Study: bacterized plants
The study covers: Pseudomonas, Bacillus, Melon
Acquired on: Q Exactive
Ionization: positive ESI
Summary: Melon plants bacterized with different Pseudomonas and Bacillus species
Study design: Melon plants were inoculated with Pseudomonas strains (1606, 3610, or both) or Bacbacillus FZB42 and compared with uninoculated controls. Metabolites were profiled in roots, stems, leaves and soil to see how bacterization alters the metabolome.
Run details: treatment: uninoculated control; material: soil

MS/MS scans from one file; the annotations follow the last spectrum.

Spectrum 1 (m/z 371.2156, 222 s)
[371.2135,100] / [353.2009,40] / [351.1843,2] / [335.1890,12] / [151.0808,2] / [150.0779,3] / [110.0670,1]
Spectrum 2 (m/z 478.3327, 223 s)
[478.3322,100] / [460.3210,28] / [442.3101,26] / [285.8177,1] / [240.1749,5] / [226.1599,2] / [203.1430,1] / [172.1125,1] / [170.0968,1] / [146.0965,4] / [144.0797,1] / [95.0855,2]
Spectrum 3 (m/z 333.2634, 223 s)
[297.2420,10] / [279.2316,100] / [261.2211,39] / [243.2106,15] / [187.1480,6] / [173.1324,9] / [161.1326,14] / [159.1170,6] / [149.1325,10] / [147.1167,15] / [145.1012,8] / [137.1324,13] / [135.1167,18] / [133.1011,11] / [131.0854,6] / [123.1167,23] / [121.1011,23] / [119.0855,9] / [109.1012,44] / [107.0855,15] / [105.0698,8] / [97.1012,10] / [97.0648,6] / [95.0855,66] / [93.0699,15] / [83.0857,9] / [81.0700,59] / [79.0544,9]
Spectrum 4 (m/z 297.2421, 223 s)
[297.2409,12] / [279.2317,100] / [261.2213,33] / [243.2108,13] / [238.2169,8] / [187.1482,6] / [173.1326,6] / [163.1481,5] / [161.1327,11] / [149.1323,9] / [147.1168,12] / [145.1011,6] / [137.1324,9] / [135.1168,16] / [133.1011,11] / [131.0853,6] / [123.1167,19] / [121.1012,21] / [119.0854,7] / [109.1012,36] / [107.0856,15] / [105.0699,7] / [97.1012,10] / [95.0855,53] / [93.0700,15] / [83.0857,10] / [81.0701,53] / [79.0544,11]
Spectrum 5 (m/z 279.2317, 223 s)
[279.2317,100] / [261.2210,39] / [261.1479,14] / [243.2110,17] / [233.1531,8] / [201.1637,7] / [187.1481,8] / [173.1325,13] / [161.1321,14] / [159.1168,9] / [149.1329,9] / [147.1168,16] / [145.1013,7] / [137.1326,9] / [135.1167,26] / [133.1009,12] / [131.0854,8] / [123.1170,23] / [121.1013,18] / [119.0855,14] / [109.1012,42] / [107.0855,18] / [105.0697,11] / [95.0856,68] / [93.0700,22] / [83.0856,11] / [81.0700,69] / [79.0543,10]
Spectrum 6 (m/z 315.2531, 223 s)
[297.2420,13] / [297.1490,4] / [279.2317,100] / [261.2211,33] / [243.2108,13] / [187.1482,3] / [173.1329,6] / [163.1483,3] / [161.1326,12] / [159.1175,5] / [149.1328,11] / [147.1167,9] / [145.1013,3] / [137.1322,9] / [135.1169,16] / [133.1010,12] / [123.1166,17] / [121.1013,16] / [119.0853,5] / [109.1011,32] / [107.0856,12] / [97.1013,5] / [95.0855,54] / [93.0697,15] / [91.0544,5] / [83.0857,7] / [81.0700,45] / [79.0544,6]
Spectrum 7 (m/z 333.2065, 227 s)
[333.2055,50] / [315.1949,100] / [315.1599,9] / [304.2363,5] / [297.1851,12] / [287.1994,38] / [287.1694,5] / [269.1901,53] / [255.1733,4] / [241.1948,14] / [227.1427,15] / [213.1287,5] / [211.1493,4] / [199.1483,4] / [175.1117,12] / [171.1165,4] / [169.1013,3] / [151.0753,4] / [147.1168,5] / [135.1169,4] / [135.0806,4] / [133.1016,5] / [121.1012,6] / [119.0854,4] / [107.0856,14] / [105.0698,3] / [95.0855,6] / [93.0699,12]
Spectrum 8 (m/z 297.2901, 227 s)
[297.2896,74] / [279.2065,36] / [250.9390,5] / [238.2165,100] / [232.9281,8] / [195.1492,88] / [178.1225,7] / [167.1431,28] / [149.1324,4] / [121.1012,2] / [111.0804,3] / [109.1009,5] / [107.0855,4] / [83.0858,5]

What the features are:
1 (371.2156): Unknown.
2 (478.3327): Formula only (level 4): ion C31H44NO3+; adduct uncertain.
Peaks:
- 95.0855 C7H11+
- 146.0965 C10H12N+
- 172.1125 C12H14N+
- 203.1430 C14H19O+
- 226.1599 C16H20N+
- 240.1749 C17H22N+
- 442.3101 C31H40NO+ (2 H2O lost)
- 460.3210 C31H42NO2+ (H2O lost)
- 478.3322 C31H44NO3+ (precursor)
3 (333.2634): C18H37O5+; most likely C18H36O5 as [M+H]+. No structure assigned.
Peaks:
- 79.0544 C6H7+
- 81.0700 C6H9+
- 83.0857 C6H11+
- 93.0699 C7H9+
- 95.0855 C7H11+
- 97.0648 C6H9O+
- 97.1012 C7H13+
- 105.0698 C8H9+
- 107.0855 C8H11+
- 109.1012 C8H13+
- 119.0855 C9H11+
- 121.1011 C9H13+
- 123.1167 C9H15+
- 131.0854 C10H11+
- 133.1011 C10H13+
- 135.1167 C10H15+
- 137.1324 C10H17+
- 145.1012 C11H13+
- 147.1167 C11H15+
- 149.1325 C11H17+
- 159.1170 C12H15+
- 161.1326 C12H17+
- 173.1324 C13H17+
- 243.2106 C18H27+ (H10O5 lost)
- 261.2211 C18H29O+ (H8O4 lost)
- 279.2316 C18H31O2+ (3 H2O lost)
- 297.2420 C18H33O3+ (2 H2O lost)
4 (297.2421): Composition C18H33O3+; not identified further. Confidence 1.00.
Peaks:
- 79.0544 C6H7+
- 81.0701 C6H9+
- 83.0857 C6H11+
- 93.0700 C7H9+
- 95.0855 C7H11+
- 97.1012 C7H13+
- 105.0699 C8H9+
- 107.0856 C8H11+
- 109.1012 C8H13+
- 119.0854 C9H11+
- 121.1012 C9H13+
- 123.1167 C9H15+
- 131.0853 C10H11+
- 133.1011 C10H13+
- 135.1168 C10H15+
- 137.1324 C10H17+
- 145.1011 C11H13+
- 147.1168 C11H15+
- 149.1323 C11H17+
- 161.1327 C12H17+
- 163.1481 C12H19+
- 243.2108 C18H27+ (3 H2O lost)
- 261.2213 C18H29O+ (2 H2O lost)
- 279.2317 C18H31O2+ (H2O lost)
- 297.2409 C18H33O3+ (precursor)
5 (279.2317): Composition C18H31O2+; not identified further. Possibly formed in the source. May be an in-source fragment of 3.
Peaks:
- 79.0543 C6H7+
- 81.0700 C6H9+
- 83.0856 C6H11+
- 93.0700 C7H9+
- 95.0856 C7H11+
- 105.0697 C8H9+
- 107.0855 C8H11+
- 109.1012 C8H13+
- 119.0855 C9H11+
- 121.1013 C9H13+
- 123.1170 C9H15+
- 131.0854 C10H11+
- 133.1009 C10H13+
- 135.1167 C10H15+
- 137.1326 C10H17+
- 145.1013 C11H13+
- 147.1168 C11H15+
- 149.1329 C11H17+
- 161.1321 C12H17+
- 201.1637 C15H21+ (C3H10O2 lost)
- 243.2110 C18H27+ (2 H2O lost)
- 261.2210 C18H29O+ (H2O lost)
- 279.2317 C18H31O2+ (precursor)
6 (315.2531): C18H35O4+; most likely C18H34O4 as [M+H]+. No structure assigned. Confidence 0.82.
Candidates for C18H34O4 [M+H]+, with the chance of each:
- 18-hydroxy-(9,10)-epoxy-octadecanoate, O=C(O)CCCCCCCC1OC1CCCCCCCCO 10%
- none of these 90%
Peaks:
- 79.0544 C6H7+
- 81.0700 C6H9+
- 83.0857 C6H11+
- 91.0544 C7H7+
- 93.0697 C7H9+
- 95.0855 C7H11+
- 97.1013 C7H13+
- 107.0856 C8H11+
- 109.1011 C8H13+
- 119.0853 C9H11+
- 121.1013 C9H13+
- 123.1166 C9H15+
- 133.1010 C10H13+
- 135.1169 C10H15+
- 137.1322 C10H17+
- 147.1167 C11H15+
- 149.1328 C11H17+
- 159.1175 C12H15+
- 161.1326 C12H17+
- 173.1329 C13H17+
- 243.2108 C18H27+ (H8O4 lost)
- 261.2211 C18H29O+ (3 H2O lost)
- 279.2317 C18H31O2+ (2 H2O lost)
- 297.2420 C18H33O3+ (H2O lost)
7 (333.2065): C20H29O4+; most likely C20H28O4 as [M+H]+. No structure assigned. Confidence 0.86.
Candidates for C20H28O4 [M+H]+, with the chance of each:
- Marrubiin, CC1CC2OC(=O)C3(C)CCCC(C)(C23)C1(O)CCc1ccoc1 15%
- 9-Hydroxy-15-oxokaur-16-en-19-oic acid, C=C1C(=O)C23CCC4C(C)(C(=O)O)CCCC4(C)C2(O)CCC1C3 5%
- C=C1C2CCC(=O)C(CCC3C4(C)CCCC3(C)C(=O)O4)(C2)C1O 3%
- none of these 77%
Peaks:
- 93.0699 C7H9+
- 95.0855 C7H11+
- 107.0856 C8H11+
- 121.1012 C9H13+
- 133.1016 C10H13+
- 135.0806 C9H11O+
- 135.1169 C10H15+
- 147.1168 C11H15+
- 171.1165 C13H15+
- 175.1117 C12H15O+
- 199.1483 C15H19+
- 211.1493 C16H19+
- 227.1427 C16H19O+
- 241.1948 C18H25+ (C2H4O4 lost)
- 269.1901 C19H25O+ (CH2O2 + H2O lost)
- 287.1994 C19H27O2+ (CH2O2 lost)
- 297.1851 C20H25O2+ (2 H2O lost)
- 315.1949 C20H27O3+ (H2O lost)
- 333.2055 C20H29O4+ (precursor)
8 (297.2901): Composition C18H37N2O+; not identified further. Confidence 1.00.
Peaks:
- 83.0858 C6H11+
- 109.1009 C8H13+
- 167.1431 C11H19O+
- 238.2165 C15H28NO+ (C3H9N lost)
- 297.2896 C18H37N2O+ (precursor)
